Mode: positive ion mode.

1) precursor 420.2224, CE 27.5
over 33%: 93.0702 [C7H9+] / 121.0648 [C8H9O+] / 205.1220 [C13H17O2+]
8 to 33%: 69.0341 [C4H5O+] / 91.0546 [C7H7+] / 105.0701 [C8H9+] / 119.0856 [C9H11+] / 145.1010 [C11H13+] / 147.0802 [C10H11O+] / 223.1324 [C13H19O3+]
Which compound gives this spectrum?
Ion C19H34NO9+, likely [M+NH4]+ of C19H30O9; structure open.

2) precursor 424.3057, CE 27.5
over 33%: 93.0703 [C7H9+] / 107.0859 [C8H11+] / 135.1168 [C10H15+] / 139.0753
8 to 33%: 79.0548 [C6H7+] / 81.0704 [C6H9+] / 95.0859 [C7H11+] / 105.0703 [C8H9+] / 121.1012 [C9H13+] / 237.1482
Identity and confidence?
Level 3: related to the [M+NH4]+ ion of 14-hydroxy-14-(hydroxymethyl)-5,9-dimethyltetracyclo[11.2.1.0,.0,]hexadecane-5-carboxylic acid, CC1(C(=O)O)CCCC2(C)C3CCC4CC3(CCC12)CC4(O)CO, with +C4H6O (+70.0419 Da). Ion C24H42NO5+, neutral C24H38O5. The formula is firmer than the structure.

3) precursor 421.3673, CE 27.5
over 33%: 55.0551 [C4H7+] / 57.0707 [C4H9+] / 69.0705 [C5H9+] / 81.0706 [C6H9+] / 403.3571 [C27H47O2+] / 421.3678 [C27H49O3+ (precursor)]
8 to 33%: 83.0496 [C5H7O+] / 95.0859 [C7H11+] / 107.0858 [C8H11+] / 139.0751 [C8H11O2+]
What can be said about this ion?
Composition C27H49O3+; not identified further.

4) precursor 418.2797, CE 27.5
over 33%: 95.0858 [C7H11+] / 105.0701 [C8H9+] / 147.1167 [C11H15+] / 203.1792 [C15H23+]
8 to 33%: 109.1014 [C8H13+] / 119.0856 [C9H11+] / 121.1012 [C9H13+] / 123.1168 [C9H15+] / 133.1011 [C10H13+] / 221.1897 [C15H25O+]
Identity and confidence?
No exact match. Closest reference: 2-(hydroxymethyl)-6-[4-(hydroxymethyl)-1-propan-2-ylcyclohex-3-en-1-yl]oxyoxane-3,4,5-triol, CC(C)C1(OC2OC(CO)C(O)C(O)C2O)CC=C(CO)CC1 ([M+NH4]+ 350.2173), shifted by +68.0626 (+C5H8). That gives C21H36O7 ([M+NH4]+). Treat the relationship as a lead only.

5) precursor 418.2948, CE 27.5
over 33%: 145.1010 [C11H13+] / 161.0958 [C11H13O+] / 201.1635 [C15H21+]
8 to 33%: 105.0702 [C8H9+] / 131.0855 [C10H11+] / 159.1166 [C12H15+] / 175.1113 [C12H15O+]
up to 8%: 121.0648 [C8H9O+] / 133.1011 [C10H13+] / 157.1009 [C12H13+]
Best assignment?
Composition C25H40NO4+; not identified further. Likely class: Prenol lipids.

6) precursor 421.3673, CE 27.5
over 33%: 93.0702 [C7H9+] / 95.0859 [C7H11+] / 137.0591 [C8H9O2+] / 403.3568 [C27H47O2+] / 421.3676 [C27H49O3+ (precursor)]
8 to 33%: 57.0706 [C4H9+] / 67.0549 [C5H7+] / 69.0705 [C5H9+] / 81.0704 [C6H9+] / 83.0496 [C5H7O+]
What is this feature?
Composition C27H49O3+; not identified further.

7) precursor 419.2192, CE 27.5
over 33%: 79.0547 [C6H7+] / 81.0704 [C6H9+] / 91.0547 [C7H7+] / 93.0702 [C7H9+] / 95.0857 [C7H11+] / 105.0702 [C8H9+] / 107.0858 [C8H11+] / 119.0858 [C9H11+] / 133.1013 [C10H13+] / 277.1182
What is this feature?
Ion C22H36KO5+, likely [M+K]+ of C22H36O5; structure open.

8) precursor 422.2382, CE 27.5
over 33%: 99.0443 [C5H7O2+] / 105.0701 [C8H9+] / 107.0858 [C8H11+] / 119.0856 [C9H11+] / 133.1011 [C10H13+] / 225.1481 [C13H21O3+]
8 to 33%: 71.0498 [C4H7O+] / 109.0650 [C7H9O+] / 121.1012 [C9H13+] / 183.1376 [C11H19O2+]
What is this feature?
Ion C19H36NO9+, likely [M+NH4]+ of C19H32O9; structure open.

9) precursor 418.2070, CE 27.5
over 33%: 120.0809
8 to 33%: 166.0861 [C9H12NO2+]
up to 8%: 103.0545 [C8H7+] / 107.0496 / 131.0491 / 149.0597
Which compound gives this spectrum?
Level 4: C19H32NO9+.

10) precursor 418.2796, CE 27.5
over 33%: 81.0704 [C6H9+] / 91.0546 [C7H7+] / 93.0703 [C7H9+] / 95.0859 [C7H11+] / 105.0701 [C8H9+] / 107.0858 [C8H11+] / 109.1014 [C8H13+] / 119.0856 [C9H11+] / 147.1167 [C11H15+] / 203.1793 [C15H23+]
Best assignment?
Ion C21H40NO7+, likely [M+NH4]+ of C21H36O7; structure open. Likely class: Prenol lipids.

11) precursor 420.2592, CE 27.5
over 33%: 81.0704 [C6H9+] / 93.0703 [C7H9+] / 95.0859 [C7H11+] / 107.0859 [C8H11+] / 109.1015 [C8H13+] / 121.1013 [C9H13+] / 123.1169 [C9H15+] / 163.1479 [C12H19+] / 177.1635 [C13H21+] / 223.1691 [C14H23O2+]
Which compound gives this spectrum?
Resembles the [M+NH4]+ spectrum of 2-[2-[(Z)-pent-2-enyl]-3-[3,4,5-trihydroxy-6-(hydroxymethyl)oxan-2-yl]oxycyclopentyl]acetic acid (CCC=CCC1C(CC(=O)O)CCC1OC1OC(CO)C(O)C(O)C1O, m/z 392.2279); the precursor differs by +C2H4. Ion C20H38NO8+, neutral C20H34O8. The formula is firmer than the structure.

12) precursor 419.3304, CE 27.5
over 33%: 145.1010 [C11H13+]
8 to 33%: 95.0858 [C7H11+] / 105.0700 [C8H9+] / 107.0854 [C8H11+] / 117.0695 [C9H9+] / 119.0855 [C9H11+] / 130.0774 / 159.1168 [C12H15+] / 201.1636 [C15H21+] / 419.3290 [C30H43O+ (precursor)]
What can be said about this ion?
Formula only (level 4): ion C30H43O+; adduct uncertain.

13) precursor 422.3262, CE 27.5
over 33%: 81.0704 [C6H9+] / 93.0703 [C7H9+] / 105.0702 [C8H9+] / 107.0857 [C8H11+] / 109.1015 [C8H13+] / 119.0855 [C9H11+] / 161.1322 [C12H17+]
8 to 33%: 91.0546 [C7H7+] / 95.0859 [C7H11+] / 159.1167 [C12H15+]
Which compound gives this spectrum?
Composition C25H44NO4+; not identified further. Likely class: Prenol lipids.

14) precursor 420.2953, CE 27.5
over 33%: 123.1168 [C9H15+] / 135.1167 [C10H15+] / 205.1949 [C15H25+]
8 to 33%: 81.0704 [C6H9+] / 93.0702 [C7H9+] / 95.0858 [C7H11+] / 107.0858 [C8H11+] / 109.1014 [C8H13+] / 121.1011 [C9H13+] / 149.1324 [C11H17+]
What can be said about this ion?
Ion C21H42NO7+, likely [M+NH4]+ of C21H38O7; structure open.

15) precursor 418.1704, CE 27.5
over 33%: 106.0654 [C7H8N+] / 193.0857 [C11H13O3+]
8 to 33%: 69.0341 [C4H5O+] / 85.0289 [C4H5O2+] / 97.0286 [C5H5O2+] / 131.0491 [C9H7O+] / 163.0750 [C10H11O2+] / 175.0750 [C11H11O2+] / 191.0700 [C11H11O3+] / 239.0912 [C12H15O5+]
Which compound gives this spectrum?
Ion C18H28NO10+, likely [M+H]+ of C18H27NO10; structure open.

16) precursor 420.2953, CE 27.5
over 33%: 123.1169 [C9H15+] / 135.1167 [C10H15+] / 149.1324 [C11H17+] / 205.1949 [C15H25+]
8 to 33%: 81.0704 [C6H9+] / 85.0290 [C4H5O2+] / 93.0703 [C7H9+] / 95.0859 [C7H11+] / 107.0858 [C8H11+] / 109.1014 [C8H13+]
Annotation?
Ion C21H42NO7+, likely [M+NH4]+ of C21H38O7; structure open.

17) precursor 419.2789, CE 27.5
over 33%: 93.0702 [C7H9+] / 105.0703 [C8H9+] / 107.0859 [C8H11+] / 119.0857 [C9H11+] / 145.1011 [C11H13+] / 147.1167 [C11H15+] / 233.1531 [C15H21O2+]
8 to 33%: 135.1167 [C10H15+] / 157.1010 [C12H13+] / 175.1114 [C12H15O+]
Which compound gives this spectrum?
Composition C25H39O5+; not identified further.
Possible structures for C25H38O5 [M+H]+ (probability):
CC1CCC2C(C)C(OC3C4CC5CC(C4)CC3C5)OC3OC4(C)CCC1C32OO4 0.05
C=C(C(CC1OC1(C)C)OCC(C)=CC)C1CC2OC2(C)CC1OC(=O)C(C)=CC 0.04
CC1CCC2C(C)C(Oc3ccc(C(C)(C)C)cc3)OC3OC(C)(O)CCC1C32O 0.04
not listed 0.87

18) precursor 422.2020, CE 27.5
over 33%: 137.0960 [C9H13O+] / 161.0960 [C11H13O+] / 165.0909 [C10H13O2+] / 207.1014 [C12H15O3+] / 225.1119 [C12H17O4+]
8 to 33%: 107.0494 [C7H7O+] / 109.1014 [C8H13+] / 133.1012 [C10H13+] / 143.0854 [C11H11+] / 147.0803 [C10H11O+]
What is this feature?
Ion C18H32NO10+, likely [M+NH4]+ of C18H28O10; structure open.
Possible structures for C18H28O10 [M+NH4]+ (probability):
CC(=CC=CCC(C)C(O)CC(=O)O)C(=O)OC1OC(CO)C(O)C(O)C1O 0.06
CC(=CC=CCC(C)C(CC(=O)O)OC1OC(CO)C(O)C(O)C1O)C(=O)O 0.04
not listed 0.90

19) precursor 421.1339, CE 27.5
over 33%: 127.0389 [C6H7O3+]
up to 8%: 57.0344 [C3H5O+] / 61.0291 [C2H5O2+] / 69.0342 [C4H5O+] / 73.0290 / 85.0290 [C4H5O2+] / 97.0288 [C5H5O2+] / 105.0700 / 133.0648 / 289.0923
Annotation?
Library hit: Cc1occc(=O)c1OC1OC(COC2OCC(O)(CO)C2O)C(O)C(O)C1O; C17H24O12; [M+H]+. Isomers are not excluded. (Organooxygen compounds).

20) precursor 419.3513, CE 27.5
over 33%: 153.0544 [C8H9O3+]
8 to 33%: 125.0597 [C7H9O2+] / 419.3510 [C27H47O3+ (precursor)]
up to 8%: 55.0186 / 69.0706 / 99.0442 / 111.0442 / 141.0545 [C7H9O3+] / 254.7726
Best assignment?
Ion C27H47O3+, likely [M+H]+ of C27H46O3; structure open.
Possible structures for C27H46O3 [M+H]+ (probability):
CCCCCCCCCCCCCCCCCCCCC1=CC(=O)C=C(OC)C1=O (in silico) 0.08
COc1c(O)cc(O)cc1CCC(C)CCCC(C)CCCC(C)CCC=C(C)C 0.04
not listed 0.88

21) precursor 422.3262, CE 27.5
over 33%: 81.0704 [C6H9+] / 93.0703 [C7H9+] / 105.0702 [C8H9+] / 107.0859 [C8H11+] / 109.1015 [C8H13+] / 119.0857 [C9H11+] / 145.1012 [C11H13+] / 159.1168 [C12H15+] / 161.1323 [C12H17+] / 219.1742 [C15H23O+]
Best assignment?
Composition C25H44NO4+; not identified further. Likely class: Prenol lipids.

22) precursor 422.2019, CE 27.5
over 33%: 123.0442 [C7H7O2+] / 151.0753 [C9H11O2+] / 243.1224 [C12H19O5+]
8 to 33%: 57.0343 [C3H5O+] / 85.0290 [C4H5O2+] / 99.0444 [C5H7O2+] / 105.0703 [C8H9+] / 123.0805 [C8H11O+] / 133.0648 [C9H9O+] / 225.1483 [C13H21O3+]
Best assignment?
Ion C18H32NO10+, likely [M+NH4]+ of C18H28O10; structure open.

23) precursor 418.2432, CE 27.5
over 33%: 57.0343 [C3H5O+] / 81.0704 [C6H9+] / 93.0702 [C7H9+] / 105.0702 [C8H9+] / 119.0857 [C9H11+] / 121.1012 [C9H13+] / 139.1117 [C9H15O+] / 147.1167 [C11H15+] / 203.1792 [C15H23+] / 239.1637 [C14H23O3+]
Annotation?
Ion C20H36NO8+, likely [M+NH4]+ of C20H32O8; structure open.

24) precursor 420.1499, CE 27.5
over 33%: 105.0701 [C8H9+] / 133.0647 [C9H9O+] / 161.0595 [C10H9O2+] / 193.0857 [C11H13O3+]
8 to 33%: 115.0544 [C9H7+] / 127.0389 [C6H7O3+] / 167.0699 [C9H11O3+] / 251.0906 / 307.0807 [C15H15O7+] / 385.1118
Which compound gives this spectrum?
Ion C17H26NO11+, likely [M+NH4]+ of C17H22O11; structure open. Likely class: Organooxygen compounds.

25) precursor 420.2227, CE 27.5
over 33%: 105.0702 [C8H9+] / 107.0858 [C8H11+] / 123.1169 [C9H15+] / 135.1168 [C10H15+] / 149.1324 [C11H17+] / 151.1117 [C10H15O+] / 159.1168 [C12H15+] / 177.1272 [C12H17O+] / 197.1171 [C11H17O3+]
8 to 33%: 109.1015 [C8H13+]
Identity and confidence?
Ion C19H34NO9+, likely [M+NH4]+ of C19H30O9; structure open.

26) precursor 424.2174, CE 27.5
over 33%: 107.0858 [C8H11+] / 163.1116 [C11H15O+] / 169.0857 [C9H13O3+] / 227.1275 [C12H19O4+]
8 to 33%: 93.0703 [C7H9+] / 105.0701 [C8H9+] / 121.1014 [C9H13+] / 145.1013 [C11H13+] / 167.1067 [C10H15O2+] / 181.1223 [C11H17O2+]
What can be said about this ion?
Composition C18H34NO10+; not identified further.

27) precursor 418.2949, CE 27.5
over 33%: 145.1010 [C11H13+] / 201.1635 [C15H21+]
8 to 33%: 105.0702 [C8H9+] / 131.0854 [C10H11+] / 159.1166 [C12H15+] / 161.0959 [C11H13O+] / 175.1116 [C12H15O+]
up to 8%: 121.0648 [C8H9O+] / 133.1010 [C10H13+] / 157.1012 [C12H13+]
Best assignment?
Composition C25H40NO4+; not identified further. Likely class: Prenol lipids.

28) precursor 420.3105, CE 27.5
over 33%: 107.0858 [C8H11+] / 109.0650 [C7H9O+] / 235.1688 [C15H23O2+]
8 to 33%: 81.0704 [C6H9+] / 93.0702 [C7H9+] / 95.0858 [C7H11+] / 105.0700 [C8H9+] / 119.0856 [C9H11+] / 159.1167 [C12H15+] / 177.1271 [C12H17O+]
What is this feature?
Ion C25H42NO4+, likely [M+NH4]+ of C25H38O4; structure open.

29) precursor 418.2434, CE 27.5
over 33%: 57.0343 [C3H5O+] / 81.0704 [C6H9+] / 93.0702 [C7H9+] / 95.0859 [C7H11+] / 105.0702 [C8H9+] / 119.0856 [C9H11+] / 121.1012 [C9H13+] / 139.1117 [C9H15O+] / 147.1167 [C11H15+] / 239.1637 [C14H23O3+]
Identity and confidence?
Ion C20H36NO8+, likely [M+NH4]+ of C20H32O8; structure open.

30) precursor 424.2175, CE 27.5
over 33%: 71.0498 [C4H7O+] / 81.0704 [C6H9+] / 85.0289 [C4H5O2+]
8 to 33%: 57.0343 [C3H5O+] / 79.0548 [C6H7+] / 83.0497 [C5H7O+] / 95.0859 [C7H11+] / 129.0544 [C6H9O3+] / 147.0648 [C6H11O4+]
up to 8%: 93.0702 [C7H9+]
Best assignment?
Ion C18H34NO10+, likely [M+NH4]+ of C18H30O10; structure open.

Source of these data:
Study organism: Illicium henryi
Acquired on: Q Exactive
Data set: Reference metabolome of Illicium henryi, several tissues, redundant spectra removed
